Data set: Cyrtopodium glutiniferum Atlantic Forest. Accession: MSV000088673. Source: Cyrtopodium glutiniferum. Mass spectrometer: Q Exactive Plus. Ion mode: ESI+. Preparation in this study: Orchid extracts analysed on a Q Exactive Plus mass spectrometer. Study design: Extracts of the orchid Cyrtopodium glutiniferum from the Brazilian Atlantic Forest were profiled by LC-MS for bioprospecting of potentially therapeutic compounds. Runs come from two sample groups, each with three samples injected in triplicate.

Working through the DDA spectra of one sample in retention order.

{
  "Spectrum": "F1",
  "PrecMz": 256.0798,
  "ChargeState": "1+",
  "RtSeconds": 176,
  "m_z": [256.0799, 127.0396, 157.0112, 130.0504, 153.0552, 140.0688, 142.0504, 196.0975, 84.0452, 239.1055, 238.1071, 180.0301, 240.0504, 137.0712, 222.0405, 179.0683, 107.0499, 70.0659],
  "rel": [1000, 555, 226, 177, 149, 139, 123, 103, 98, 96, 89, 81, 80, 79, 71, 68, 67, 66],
  "annotation": ["precursor", "C6H7O3+ loss of C3H8NNaO3", "C4H6NaO5+ loss of C5H9NO", "C5H8NO3+ loss of C4H7NaO3", "C8H9O3+ loss of CH6NNaO3", "C5H11NNaO2+ loss of C4H4O4", "C6H8NO3+ loss of C3H7NaO3", "", "C4H6NO+ loss of C5H9NaO5", "", "", "", "", "", "", "C8H12NaO3+ loss of CH3NO3", "C7H7O+ loss of C2H8NNaO5", "C4H8N+ loss of C5H7NaO6"]
}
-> Ion C9H15NNaO6+, likely [M+Na]+ of C9H15NO6; structure open. Another ion of the same compound would help confirm this. (p = 0.93)

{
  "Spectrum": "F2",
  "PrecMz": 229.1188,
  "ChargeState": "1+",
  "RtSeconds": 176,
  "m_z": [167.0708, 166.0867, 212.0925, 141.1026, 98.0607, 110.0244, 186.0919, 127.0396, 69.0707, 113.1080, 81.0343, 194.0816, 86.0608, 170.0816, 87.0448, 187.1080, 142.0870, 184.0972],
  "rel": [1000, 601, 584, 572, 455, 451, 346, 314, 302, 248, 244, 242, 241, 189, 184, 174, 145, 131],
  "annotation": ["C9H11O3+ loss of CH6N2O", "C9H12NO2+ loss of CH5NO2", "C10H14NO4+ loss of NH3", "C7H13N2O+ loss of C3H4O3", "C5H8NO+ loss of C5H9NO3", "C5H4NO2+ loss of C5H13NO2", "", "C6H7O3+ loss of C4H10N2O", "C5H9+ loss of C5H8N2O4", "C6H13N2+ loss of C4H4O4", "C5H5O+ loss of C5H12N2O3", "C10H12NO3+ loss of H2O + NH3", "C4H8NO+ loss of C6H9NO3", "C8H12NO3+ loss of C2H5NO", "C4H7O2+ loss of C6H10N2O2", "C8H15N2O3+ loss of C2H2O", "C7H12NO2+ loss of C3H5NO2", "C9H14NO3+ loss of CH3NO"]
}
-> Best ion formula, uncertain: C10H17N2O4+. (p = 0.84)

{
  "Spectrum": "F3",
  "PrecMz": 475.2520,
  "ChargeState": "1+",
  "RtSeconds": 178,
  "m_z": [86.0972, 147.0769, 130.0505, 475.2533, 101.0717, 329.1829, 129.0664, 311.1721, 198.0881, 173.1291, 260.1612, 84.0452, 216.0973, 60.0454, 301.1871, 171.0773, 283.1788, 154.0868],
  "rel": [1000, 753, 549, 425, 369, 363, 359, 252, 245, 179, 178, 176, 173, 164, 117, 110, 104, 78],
  "annotation": ["C5H12N+", "C5H11N2O3+", "C5H8NO3+", "precursor", "C4H9N2O+", "C14H25N4O5+ loss of C5H10N2O3", "C5H9N2O2+", "", "C8H12N3O3+", "C8H17N2O2+", "C11H22N3O4+", "C4H6NO+", "C6H12N6O3+•", "C2H6NO+", "", "C7H11N2O3+", "C13H23N4O3+ loss of C6H12N2O5", "C8H12NO2+"]
}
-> Ion C19H35N6O8+, likely [M+H]+ of C19H34N6O8; structure open. (p = 0.99)

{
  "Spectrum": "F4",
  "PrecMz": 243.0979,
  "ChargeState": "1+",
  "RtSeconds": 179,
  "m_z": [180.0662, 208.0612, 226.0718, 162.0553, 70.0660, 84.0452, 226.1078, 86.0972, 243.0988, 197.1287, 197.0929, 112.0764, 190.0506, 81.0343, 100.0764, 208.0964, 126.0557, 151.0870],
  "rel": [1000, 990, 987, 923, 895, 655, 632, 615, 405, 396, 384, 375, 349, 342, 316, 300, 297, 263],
  "annotation": ["C9H10NO3+ loss of CH5NO2", "C10H10NO4+ loss of H2O + NH3", "C10H12NO5+ loss of NH3", "C9H8NO2+ loss of CH7NO3", "C4H8N+ loss of C6H7NO5", "C4H6NO+ loss of C6H9NO4", "", "C5H12N+ loss of C5H3NO5", "precursor", "", "C9H13N2O3+ loss of CH2O2", "C6H10NO+ loss of C4H5NO4", "C10H8NO3+ loss of 2 H2O + NH3", "C5H5O+ loss of C5H10N2O4", "C5H10NO+ loss of C5H5NO4", "", "C6H8NO2+ loss of C4H7NO3", "C8H11N2O+ loss of C2H4O4"]
}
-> The ion is C10H15N2O5+. (p = 0.99)

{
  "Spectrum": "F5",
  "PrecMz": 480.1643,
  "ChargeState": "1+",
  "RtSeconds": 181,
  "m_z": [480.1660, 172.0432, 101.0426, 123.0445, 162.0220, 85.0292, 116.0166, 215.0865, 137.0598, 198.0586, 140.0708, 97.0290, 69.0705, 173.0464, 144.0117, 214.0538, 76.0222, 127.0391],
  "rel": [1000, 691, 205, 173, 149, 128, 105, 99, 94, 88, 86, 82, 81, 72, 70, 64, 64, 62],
  "annotation": ["precursor", "", "C5H9S+", "C7H7O2+", "", "C4H5O2+", "C4H6NOS+", "", "C8H9O2+", "", "C7H10NO2+", "C5H5O2+", "C5H9+", "", "", "", "C2H6NS+", ""]
}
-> Formula only (level 4): C20H29F2N5O2S, [M+K]+.

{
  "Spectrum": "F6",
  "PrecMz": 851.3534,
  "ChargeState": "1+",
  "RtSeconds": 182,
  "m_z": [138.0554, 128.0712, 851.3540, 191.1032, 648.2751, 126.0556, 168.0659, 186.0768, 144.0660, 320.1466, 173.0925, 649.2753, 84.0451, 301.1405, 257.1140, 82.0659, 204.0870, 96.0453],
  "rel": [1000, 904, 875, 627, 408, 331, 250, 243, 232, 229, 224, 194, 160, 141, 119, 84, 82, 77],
  "annotation": ["C7H8NO2+", "C6H10NO2+", "precursor", "C7H15N2O4+", "C26H42N5O14+", "C6H8NO2+", "C8H10NO3+", "C8H12NO4+", "C6H10NO3+", "C12H22N3O7+", "C7H13N2O3+", "", "C4H6NO+", "C13H21N2O6+", "C11H17N2O5+", "C5H8N+", "C8H14NO5+", "C5H6NO+"]
}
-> Ion C34H55N6O19+, likely [M+H]+ of C34H54N6O19; structure open. (p = 0.94).
Chance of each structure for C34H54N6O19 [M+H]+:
  (NAG)(anNAM)-Aem, CC(=O)NC1C(OC2C3COC(O3)C(NC(C)=O)C2OC(C)C(=O)NC(C)C(=O)NC(CCC(=O)NC(CCCC(N)C(=O)O)C(=O)O)C(=O)O)OC(CO)C(O)C1O: 0.06
  CC(=O)NC1C(OC2C3COC(O3)C(NC(C)=O)C2OC(C)C(=O)NC(C)C(=O)NC(CCC(=O)O)C(=O)NC(CCCC(N)C(=O)O)C(=O)O)OC(CO)C(O)C1O: 0.05
  other: 0.89

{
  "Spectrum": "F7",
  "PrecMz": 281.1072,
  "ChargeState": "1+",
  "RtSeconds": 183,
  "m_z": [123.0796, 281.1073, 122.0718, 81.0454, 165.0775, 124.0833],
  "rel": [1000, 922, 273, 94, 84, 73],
  "annotation": ["C6H9N3+•", "precursor", "C6H8N3+ loss of C6H9NO2S", "C4H5N2+", "C7H9N4O+ loss of C5H8OS", ""]
}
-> Ion C12H17N4O2S+, likely [M+H]+ of C12H16N4O2S; structure open. (p = 0.81).
Chance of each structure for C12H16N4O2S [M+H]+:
  Cc1ncc(Cn2c(C)c(CCO)sc2=O)c(N)n1: 0.62
  other: 0.38

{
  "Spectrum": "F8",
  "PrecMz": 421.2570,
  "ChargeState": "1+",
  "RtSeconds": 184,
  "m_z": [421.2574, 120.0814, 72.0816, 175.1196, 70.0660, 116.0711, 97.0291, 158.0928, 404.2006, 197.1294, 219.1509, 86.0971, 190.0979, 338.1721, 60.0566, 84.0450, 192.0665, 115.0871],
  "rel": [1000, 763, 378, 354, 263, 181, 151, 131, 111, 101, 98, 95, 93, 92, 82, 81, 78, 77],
  "annotation": ["precursor", "C8H10N+", "C4H10N+", "C6H15N4O2+", "C4H8N+", "C5H10NO2+", "C5H5O2+", "C6H12N3O2+", "", "C10H17N2O2+", "C13H19N2O+", "C5H12N+", "C10H12N3O+", "C14H22N6O4+•", "", "C4H6NO+", "C10H10NO3+", "C5H11N2O+"]
}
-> Ion C20H33N6O4+, likely [M+H]+ of C20H32N6O4; structure open. (p = 1.00).
Chance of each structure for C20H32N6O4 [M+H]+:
  Val-Phe-Arg, CC(C)C(N)C(=O)NC(Cc1ccccc1)C(=O)NC(CCCN=C(N)N)C(=O)O: 0.43
  phenylalanylvalylarginine, CC(C)C(NC(=O)C(N)Cc1ccccc1)C(=O)NC(CCCN=C(N)N)C(=O)O: 0.03
  other: 0.54

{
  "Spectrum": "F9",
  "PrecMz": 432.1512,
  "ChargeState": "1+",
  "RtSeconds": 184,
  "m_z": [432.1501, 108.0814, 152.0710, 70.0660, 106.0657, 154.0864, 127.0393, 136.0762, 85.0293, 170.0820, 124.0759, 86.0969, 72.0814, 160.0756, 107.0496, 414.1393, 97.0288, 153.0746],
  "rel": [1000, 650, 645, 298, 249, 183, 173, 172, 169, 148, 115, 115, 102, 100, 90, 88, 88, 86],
  "annotation": ["precursor", "C7H10N+", "C8H10NO2+", "C4H8N+", "C7H8N+", "C8H12NO2+", "C6H7O3+", "C8H10NO+", "C4H5O2+", "C8H12NO3+", "C7H10NO+", "C5H12N+", "C4H10N+", "C10H10NO+", "C7H7O+", "", "C5H5O2+", ""]
}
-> The ion is C18H26NO11+. (p = 0.96)

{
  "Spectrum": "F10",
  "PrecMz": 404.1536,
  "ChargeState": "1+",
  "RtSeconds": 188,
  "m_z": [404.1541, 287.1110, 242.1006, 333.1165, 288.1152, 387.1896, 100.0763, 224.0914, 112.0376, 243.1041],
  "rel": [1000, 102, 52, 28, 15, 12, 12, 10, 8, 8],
  "annotation": ["precursor", "C11H20NaO7+ loss of C4H7NO3", "C9H17NNaO5+ loss of C6H10O5", "C12H22NaO9+ loss of C3H5NO", "", "", "C5H10NO+", "C9H15NNaO4+ loss of C6H12O6", "C3H7NNaO2+", ""]
}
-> Ion C15H27NNaO10+, likely [M+Na]+ of C15H27NO10; structure open. (p = 0.91).
Chance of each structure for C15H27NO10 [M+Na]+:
  CC(C)(COC1OC(CO)C(O)C(O)C1O)C(O)C(=O)NCCC(=O)O: 0.18
  other: 0.82

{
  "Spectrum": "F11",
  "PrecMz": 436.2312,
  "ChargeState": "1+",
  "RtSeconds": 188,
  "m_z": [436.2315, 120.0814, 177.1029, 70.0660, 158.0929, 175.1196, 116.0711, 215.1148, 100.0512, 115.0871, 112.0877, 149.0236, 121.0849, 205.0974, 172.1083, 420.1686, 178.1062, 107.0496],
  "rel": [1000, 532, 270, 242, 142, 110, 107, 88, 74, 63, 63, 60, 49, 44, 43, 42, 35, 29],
  "annotation": ["precursor", "C8H10N+", "C10H13N2O+", "C4H8N+", "C6H12N3O2+", "C6H15N4O2+", "C5H10NO2+", "C8H15N4O3+", "C3H6N3O+", "C5H11N2O+", "C5H10N3+", "C8H5O3+", "", "C11H13N2O2+", "C7H14N3O2+", "", "", "C7H7O+"]
}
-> Ion C19H30N7O5+, likely [M+H]+ of C19H29N7O5; structure open. (p = 1.00).
Chance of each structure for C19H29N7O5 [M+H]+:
  N=C(N)NCCCC(NC(=O)CNC(=O)C(Cc1ccccc1)NC(=O)CN)C(=O)O (in silico): 0.12
  other: 0.88

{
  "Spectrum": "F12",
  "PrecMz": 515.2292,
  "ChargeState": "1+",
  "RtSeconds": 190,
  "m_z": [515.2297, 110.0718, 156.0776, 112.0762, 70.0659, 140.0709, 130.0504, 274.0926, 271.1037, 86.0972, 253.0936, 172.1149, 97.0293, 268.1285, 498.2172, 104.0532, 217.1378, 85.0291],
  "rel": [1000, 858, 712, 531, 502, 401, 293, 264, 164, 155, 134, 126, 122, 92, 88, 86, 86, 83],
  "annotation": ["precursor", "C5H8N3+", "C6H10N3O2+", "C6H10NO+", "C4H8N+", "C7H10NO2+", "C5H8NO3+", "", "C16H17NOS+•", "C5H12N+", "", "", "C5H5O2+", "", "", "C4H10NS+", "C10H21N2OS+", "C4H5O2+"]
}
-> Ion C21H35N6O7S+, likely [M+H]+ of C21H34N6O7S; structure open. Class: Polypeptides. (p = 0.93)

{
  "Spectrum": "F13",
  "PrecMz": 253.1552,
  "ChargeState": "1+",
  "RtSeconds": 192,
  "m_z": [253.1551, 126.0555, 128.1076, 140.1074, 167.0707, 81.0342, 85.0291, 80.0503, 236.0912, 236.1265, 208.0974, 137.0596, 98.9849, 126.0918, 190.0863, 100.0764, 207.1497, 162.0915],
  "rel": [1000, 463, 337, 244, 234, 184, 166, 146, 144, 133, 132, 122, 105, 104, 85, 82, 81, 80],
  "annotation": ["precursor", "C6H8NO2+ loss of C7H13NO", "C7H14NO+ loss of C6H7NO2", "C8H14NO+ loss of C5H7NO2", "C9H11O3+ loss of C4H10N2", "C5H5O+ loss of C8H16N2O2", "C4H5O2+ loss of C9H16N2O", "C5H6N+ loss of C8H15NO3", "", "", "C11H14NO3+ loss of C2H7N", "C8H9O2+ loss of C5H12N2O", "", "C7H12NO+ loss of C6H9NO2", "C11H12NO2+ loss of C2H9NO", "C5H10NO+ loss of C8H11NO2", "C12H19N2O+ loss of CH2O2", "C10H12NO+ loss of C3H9NO2"]
}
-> Best ion formula, uncertain: C13H21N2O3+. (p = 0.79)

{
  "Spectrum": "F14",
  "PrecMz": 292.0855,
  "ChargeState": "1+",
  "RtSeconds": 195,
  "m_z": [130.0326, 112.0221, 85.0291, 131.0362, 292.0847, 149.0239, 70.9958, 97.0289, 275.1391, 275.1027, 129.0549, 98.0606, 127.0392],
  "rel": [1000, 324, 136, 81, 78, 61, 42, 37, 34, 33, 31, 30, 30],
  "annotation": ["C5H8NOS+ loss of C6H10O5", "C5H6NS+ loss of C6H12O6", "C4H5O2+", "", "precursor", "C8H5O3+ loss of C3H13NO3S", "C3H3S+", "", "", "", "", "", ""]
}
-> Ion C11H18NO6S+, likely [M+H]+ of C11H17NO6S; structure open. (p = 1.00).
Chance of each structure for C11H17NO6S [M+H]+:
  Cc1nc(COC2OC(CO)C(O)C(O)C2O)cs1 (in silico): 0.14
  other: 0.86

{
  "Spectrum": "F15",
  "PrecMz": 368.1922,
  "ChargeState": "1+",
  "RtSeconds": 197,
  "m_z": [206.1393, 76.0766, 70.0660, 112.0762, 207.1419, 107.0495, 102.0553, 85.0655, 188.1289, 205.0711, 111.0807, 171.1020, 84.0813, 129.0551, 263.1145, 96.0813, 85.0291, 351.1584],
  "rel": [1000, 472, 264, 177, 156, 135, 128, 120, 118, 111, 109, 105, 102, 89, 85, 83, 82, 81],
  "annotation": ["C9H20NO4+ loss of C6H10O5", "C3H10NO+", "C4H8N+", "C6H10NO+", "", "C7H7O+", "C4H8NO2+", "C5H9O+", "C9H18NO3+ loss of C6H12O6", "C8H13O6+ loss of C7H17NO3", "C7H11O+", "C9H15O3+ loss of C6H15NO6", "C5H10N+", "C6H9O3+", "C11H19O7+ loss of C4H11NO2", "C6H10N+", "C4H5O2+", ""]
}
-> Ion C15H30NO9+, likely [M+H]+ of C15H29NO9; structure open. (p = 0.97)

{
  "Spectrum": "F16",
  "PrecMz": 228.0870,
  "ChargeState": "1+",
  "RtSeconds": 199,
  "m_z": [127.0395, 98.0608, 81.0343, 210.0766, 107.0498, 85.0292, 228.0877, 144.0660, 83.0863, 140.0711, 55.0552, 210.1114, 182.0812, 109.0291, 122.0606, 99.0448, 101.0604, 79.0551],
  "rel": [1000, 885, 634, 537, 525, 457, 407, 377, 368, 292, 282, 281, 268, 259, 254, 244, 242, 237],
  "annotation": ["C6H7O3+ loss of C4H7NO2", "C5H8NO+ loss of C5H6O4", "C5H5O+ loss of C5H9NO4", "C10H12NO4+ loss of H2O", "C7H7O+ loss of C3H7NO4", "C4H5O2+ loss of C6H9NO3", "precursor", "C6H10NO3+ loss of C4H4O2", "C6H11+ loss of C4H3NO5", "C7H10NO2+ loss of C3H4O3", "C4H7+ loss of C6H7NO5", "", "C9H12NO3+ loss of CH2O2", "C6H5O2+ loss of C4H9NO3", "C7H8NO+ loss of C3H6O4", "C5H7O2+ loss of C5H7NO3", "C5H9O2+ loss of C5H5NO3", "C6H7+ loss of C4H7NO5"]
}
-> The ion is C10H14NO5+. (p = 0.99)

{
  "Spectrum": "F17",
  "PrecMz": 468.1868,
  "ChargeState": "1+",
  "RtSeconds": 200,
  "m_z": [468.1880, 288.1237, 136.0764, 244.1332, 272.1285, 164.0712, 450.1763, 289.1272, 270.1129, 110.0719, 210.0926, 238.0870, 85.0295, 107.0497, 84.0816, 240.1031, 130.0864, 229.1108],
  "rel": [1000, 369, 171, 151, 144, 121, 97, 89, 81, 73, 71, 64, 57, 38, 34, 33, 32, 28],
  "annotation": ["precursor", "C16H18NO4+ loss of C6H12O6", "C8H10NO+", "", "", "C9H10NO2+", "", "", "C16H16NO3+ loss of C6H14O7", "", "C14H12NO+", "C15H12NO2+", "C4H5O2+", "C7H7O+", "C5H10N+", "C15H14NO2+", "C6H12NO2+", ""]
}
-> Ion C22H30NO10+, likely [M+H]+ of C22H29NO10; structure open. (p = 0.91)

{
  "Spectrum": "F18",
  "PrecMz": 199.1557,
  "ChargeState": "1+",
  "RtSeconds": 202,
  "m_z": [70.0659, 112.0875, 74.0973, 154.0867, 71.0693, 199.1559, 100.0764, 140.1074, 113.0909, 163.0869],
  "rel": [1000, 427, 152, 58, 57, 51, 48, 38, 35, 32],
  "annotation": ["C4H8N+ loss of C5H11N3O", "C5H10N3+ loss of C4H9NO", "C4H12N+ loss of C5H7N3O", "", "", "precursor", "C5H10NO+ loss of C4H9N3", "", "", ""]
}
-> The ion is C9H19N4O+. (p = 1.00)

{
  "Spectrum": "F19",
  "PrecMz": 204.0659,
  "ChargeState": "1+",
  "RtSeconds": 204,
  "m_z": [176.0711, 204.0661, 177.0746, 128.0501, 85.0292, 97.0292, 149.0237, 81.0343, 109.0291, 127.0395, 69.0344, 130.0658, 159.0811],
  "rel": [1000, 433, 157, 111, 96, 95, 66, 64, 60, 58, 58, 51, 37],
  "annotation": ["C10H10NO2+ loss of CO", "precursor", "", "C9H6N+ loss of C2H4O3", "C4H5O2+ loss of C7H5NO", "C5H5O2+ loss of C6H5NO", "C8H5O3+ loss of C3H5N", "C5H5O+ loss of C6H5NO2", "C6H5O2+ loss of C5H5NO", "C6H7O3+ loss of C5H3N", "C4H5O+ loss of C7H5NO2", "C9H8N+ loss of C2H2O3", ""]
}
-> The ion is C11H10NO3+. (p = 1.00)

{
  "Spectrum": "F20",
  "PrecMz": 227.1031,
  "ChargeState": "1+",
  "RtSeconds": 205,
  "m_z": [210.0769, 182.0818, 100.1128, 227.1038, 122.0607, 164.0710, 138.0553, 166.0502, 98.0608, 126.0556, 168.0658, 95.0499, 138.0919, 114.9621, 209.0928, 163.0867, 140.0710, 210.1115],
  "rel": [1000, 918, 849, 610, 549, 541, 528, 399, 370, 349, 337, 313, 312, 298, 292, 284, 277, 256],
  "annotation": ["C10H12NO4+ loss of NH3", "C9H12NO3+ loss of CH3NO", "", "precursor", "C7H8NO+ loss of C3H7NO3", "C9H10NO2+ loss of CH5NO2", "C7H8NO2+ loss of C3H7NO2", "C8H8NO3+ loss of C2H7NO", "C5H8NO+ loss of C5H7NO3", "C6H8NO2+ loss of C4H7NO2", "C8H10NO3+ loss of C2H5NO", "C6H7O+ loss of C4H8N2O3", "C8H12NO+ loss of C2H3NO3", "", "C10H13N2O3+ loss of H2O", "C9H11N2O+ loss of CH2O2 + H2O", "C7H10NO2+ loss of C3H5NO2", ""]
}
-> Ion C10H15N2O4+, likely [M+H]+ of C10H14N2O4; structure open. (p = 0.77).
Chance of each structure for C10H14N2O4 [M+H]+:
  Porphobilinogen, NCc1[nH]cc(CCC(=O)O)c1CC(=O)O: 0.14
  other: 0.86
